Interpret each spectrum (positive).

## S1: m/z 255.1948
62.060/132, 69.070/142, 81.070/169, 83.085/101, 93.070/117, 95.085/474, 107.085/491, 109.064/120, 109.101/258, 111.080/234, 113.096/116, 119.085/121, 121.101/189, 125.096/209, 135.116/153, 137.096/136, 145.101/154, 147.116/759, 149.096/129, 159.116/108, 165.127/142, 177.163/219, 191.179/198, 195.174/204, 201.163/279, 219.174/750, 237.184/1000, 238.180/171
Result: Ion formula C15H27O3+; adduct and structure open. RT 4.2 min.
Peak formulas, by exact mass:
- 237.184 C15H25O2+
- 219.174 C15H23O+
- 201.163 C15H21+
- 195.174 C13H23O+
- 191.179 C14H23+
- 177.163 C13H21+
- 165.127 C11H17O+
- 159.116 C12H15+
- 137.096 C9H13O+
- 135.116 C10H15+
- 125.096 C8H13O+
- 119.085 C9H11+
- 113.096 C7H13O+
- 111.080 C7H11O+
- 109.101 C8H13+
- 109.064 C7H9O+
- 107.085 C8H11+
- 95.085 C7H11+
- 93.070 C7H9+
- 83.085 C6H11+
- 81.070 C6H9+
- 69.070 C5H9+

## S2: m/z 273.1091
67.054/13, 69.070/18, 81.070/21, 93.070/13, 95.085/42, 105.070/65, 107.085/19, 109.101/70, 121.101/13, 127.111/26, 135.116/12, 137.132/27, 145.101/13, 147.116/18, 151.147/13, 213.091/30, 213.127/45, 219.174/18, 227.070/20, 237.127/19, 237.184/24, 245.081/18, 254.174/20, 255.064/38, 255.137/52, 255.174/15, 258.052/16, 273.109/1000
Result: Ion formula C14H18NaO4+; adduct and structure open. Another ion of the same compound would help confirm this. RT 4.2 min.
Peak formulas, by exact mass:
- 273.109 C14H18NaO4+ (precursor)
- 213.091 C14H13O2+
- 147.116 C11H15+
- 145.101 C11H13+
- 137.132 C10H17+
- 135.116 C10H15+
- 127.111 C8H15O+
- 109.101 C8H13+
- 107.085 C8H11+
- 105.070 C8H9+
- 95.085 C7H11+
- 93.070 C7H9+
- 81.070 C6H9+
- 69.070 C5H9+
- 67.054 C5H7+

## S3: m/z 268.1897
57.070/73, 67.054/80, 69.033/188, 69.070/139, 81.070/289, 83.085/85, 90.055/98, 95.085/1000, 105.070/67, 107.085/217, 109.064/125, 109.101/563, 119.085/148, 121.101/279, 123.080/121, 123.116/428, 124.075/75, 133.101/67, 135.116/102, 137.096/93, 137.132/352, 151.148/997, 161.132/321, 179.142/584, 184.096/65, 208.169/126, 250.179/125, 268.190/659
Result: Ion formula C15H26NO3+; adduct and structure open. RT 4.2 min.
Peak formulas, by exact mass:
- 268.190 C15H26NO3+ (precursor)
- 250.179 C15H24NO2+
- 208.169 C13H22NO+
- 184.096 C9H14NO3+
- 179.142 C12H19O+
- 161.132 C12H17+
- 151.148 C11H19+
- 137.132 C10H17+
- 137.096 C9H13O+
- 135.116 C10H15+
- 133.101 C10H13+
- 124.075 C7H10NO+
- 123.116 C9H15+
- 123.080 C8H11O+
- 119.085 C9H11+
- 109.101 C8H13+
- 109.064 C7H9O+
- 107.085 C8H11+
- 105.070 C8H9+
- 95.085 C7H11+
- 90.055 C3H8NO2+
- 83.085 C6H11+
- 81.070 C6H9+
- 69.070 C5H9+
- 69.033 C4H5O+
- 67.054 C5H7+
- 57.070 C4H9+

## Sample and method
Sample origin: Alternaria
Mass spectrometer: Q Exactive
Run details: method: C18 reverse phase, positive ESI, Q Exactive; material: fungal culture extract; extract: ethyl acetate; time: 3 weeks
Title: Chemical and Genetic Fungal Diversity
